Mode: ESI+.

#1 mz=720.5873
120.970 2
184.073 100
185.075 8
291.238 2
339.290 2
359.253 2
517.350 2
542.492 10
577.513 14
578.523 7 C33H73NO4P+
579.525 4
666.484 10
681.477 7
718.568 4
720.597 4 C40H83NO7P+ (precursor)
Best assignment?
Lipid: PC O-32:0 (C40H82NO7P, [M+H]+). Retention 10.0 min.

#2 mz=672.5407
184.078 12
224.235 12 C15H30N+
236.237 67 C16H30N+
254.251 22
264.267 100 C18H34N+
265.273 18
282.283 17
313.268 10
474.462 12 C32H60NO+
475.462 10
476.475 11
492.479 29 C32H62NO2+
493.475 11 C36H61+
507.407 13
654.528 11 C38H72NO7+
655.538 12
669.522 34
670.522 16
Which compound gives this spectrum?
hexosylceramide; HexCer 32:1;O2; C38H73NO8; [M+H]+. Retention 10.1 min.

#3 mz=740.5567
86.096 11 C5H12N+
164.005 12
184.072 94
185.072 12
215.141 12 C15H19O+
239.053 53
241.070 28
257.067 15
259.085 18
481.314 12
599.513 28 C36H72O4P+
600.517 17
603.533 100 C39H71O4+
666.466 10
683.512 11
697.479 16
725.552 23
740.564 28 C42H79NO7P+ (precursor)
What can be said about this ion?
Lipid: PC O-34:4 (C42H78NO7P, [M+H]+). Retention 10.3 min.

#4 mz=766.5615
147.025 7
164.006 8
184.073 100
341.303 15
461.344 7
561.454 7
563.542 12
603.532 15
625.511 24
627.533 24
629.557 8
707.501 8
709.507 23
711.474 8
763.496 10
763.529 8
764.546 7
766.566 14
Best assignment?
Not annotated. Retention 10.4 min.

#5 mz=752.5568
95.084 12 C7H11+
146.982 10
164.007 11
184.073 100
269.229 9
294.317 9 C20H40N+
307.298 14 C21H39O+
339.293 9
361.272 92 C23H37O3+
362.278 31
389.308 25
392.292 20
393.288 11
573.479 10
611.535 10 C41H71O3+
613.542 13
707.494 18 C41H72O7P+
750.542 9
Annotation?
The ion is C43H79NO7P+. Likely class: Glycerophospholipids. Confidence 0.99. Retention 10.4 min.

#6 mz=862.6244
184.075 3
252.264 7
253.270 3
264.268 100 C18H34N+
265.273 19
266.278 5
282.277 18 C18H36NO+
490.490 3
502.497 17 C34H64NO+
503.497 7
504.505 7
520.508 90 C34H66NO2+
521.511 47
522.514 7
682.574 4
725.565 3
844.610 18
845.613 15
What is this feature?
[M+H]+ of Hex2Cer 18:1;O2/16:0, C46H87NO13; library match, given at the level the spectrum supports. Compound class: dihexosylceramide. Retention 10.5 min.

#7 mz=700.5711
125.003 3
125.095 2
184.074 100
252.269 4 C17H34N+
264.268 39 C18H34N+
265.272 5
282.278 3
339.290 9 C21H39O3+
340.295 4
355.064 3
502.501 4 C34H64NO+
520.507 13 C34H66NO2+
521.512 3
682.563 3
Annotation?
Level 3: HexCer 18:1;O2/16:0 | C40H77NO8 | [M+H]+. Double-bond positions are not determined. Retention 10.9 min.

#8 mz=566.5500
236.239 5
252.268 9 C17H34N+
253.274 3
264.269 100 C18H34N+
265.270 18
282.277 22 C18H36NO+
283.279 3
310.312 4
530.525 2
What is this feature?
Cer 18:1;O2/18:0, C36H71NO3, [M+H]+; ceramide by its class-specific fragments. Retention 11.0 min.

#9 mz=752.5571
93.068 10
157.104 7
184.075 43
185.077 10
203.177 15 C15H23+
283.261 10 C18H35O2+
337.269 7
361.273 100 C23H37O3+
362.283 7
363.291 7
367.202 8
389.305 12 C25H41O3+
392.286 27
611.536 11 C41H71O3+
613.558 13 C41H73O3+
615.562 8
749.531 8
750.525 11
Which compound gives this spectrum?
The ion is C43H79NO7P+. Likely class: Glycerophospholipids. Confidence 0.94. Retention 11.0 min.

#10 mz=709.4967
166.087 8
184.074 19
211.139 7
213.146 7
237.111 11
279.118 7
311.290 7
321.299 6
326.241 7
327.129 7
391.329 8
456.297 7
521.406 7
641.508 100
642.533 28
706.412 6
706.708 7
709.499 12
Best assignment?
Unknown. Retention 11.1 min.

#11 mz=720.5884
86.097 5 C5H12N+
86.114 5
111.118 6
117.068 5
125.023 6 C6H5O3+
135.117 5 C10H15+
164.008 9
184.074 100
185.077 8
239.082 4 C12H16O3P+
254.179 6
259.241 4 C19H31+
410.268 5 C19H41NO6P+
538.516 21 C34H68NO3+
539.525 10
556.544 6 C38H70NO+
561.520 8
681.468 7
Best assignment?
Lipid: PC O-32:0 (C40H82NO7P, [M+H]+). Retention 11.1 min.

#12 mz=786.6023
123.081 2
179.143 2
184.074 100
185.082 5 C9H13O4+
211.073 3
255.112 2
379.237 2
393.336 3
577.527 2
599.508 2
723.509 3
725.547 3
783.561 4
784.579 6
786.604 11 C44H85NO8P+ (precursor)
Which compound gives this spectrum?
phosphatidylcholine; PC 36:2; C44H84NO8P; [M+H]+. Retention 11.2 min.

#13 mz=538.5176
252.268 12 C17H34N+
264.268 100 C18H34N+
265.271 18
282.278 18 C18H36NO+
283.282 3
Best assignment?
Level 3: Cer 18:1;O2/16:0 | C34H67NO3 | [M+H]+. Retention 12.5 min.

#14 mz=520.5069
95.084 3
109.104 3
236.242 2
247.250 2
252.268 10 C17H34N+
256.260 3
264.268 100 C18H34N+
265.268 14
266.279 2
282.279 15 C18H36NO+
283.280 4
517.338 3
Best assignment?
Fragments are those of a ceramide. Mass fits Cer 18:1;O2/16:0, C34H67NO3, as [M+H-H2O]+. Retention 12.5 min.

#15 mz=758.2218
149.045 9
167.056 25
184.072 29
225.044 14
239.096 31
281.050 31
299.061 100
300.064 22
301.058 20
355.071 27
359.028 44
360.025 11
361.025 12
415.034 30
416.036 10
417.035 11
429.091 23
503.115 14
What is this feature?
No annotation. Retention 12.9 min.

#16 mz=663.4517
109.100 5
203.178 5
284.281 5
311.292 8
341.313 5
383.147 12
439.205 30 C26H32O4P+
495.264 100 C30H40O4P+
496.266 51
497.280 11
551.325 90 C34H48O4P+
552.330 26
553.326 7
592.485 9
607.390 60 C38H56O4P+
608.396 8
661.550 8
663.446 7 C42H64O4P+ (precursor)
What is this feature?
[M+H]+ of C42H63O4P. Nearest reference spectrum Tris(2,4-di-tert-butylphenyl)phosphate, CC(C)(C)c1ccc(OP(=O)(Oc2ccc(C(C)(C)C)cc2C(C)(C)C)Oc2ccc(C(C)(C)C)cc2C(C)(C)C)c(C(C)(C)C)c1; the fit is partial, so an isomer is as likely. Compound class: Organic acids and derivatives > Organic phosphoric acids and derivatives. Retention 13.1 min.

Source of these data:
Organism: Homo sapiens
Instrument: maXis
Method: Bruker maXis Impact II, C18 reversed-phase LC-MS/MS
Material: sputum
Clinical group: cystic fibrosis
Extract: ethyl acetate and methanol
Study: Longitudinal CF Sputum Samples
MassIVE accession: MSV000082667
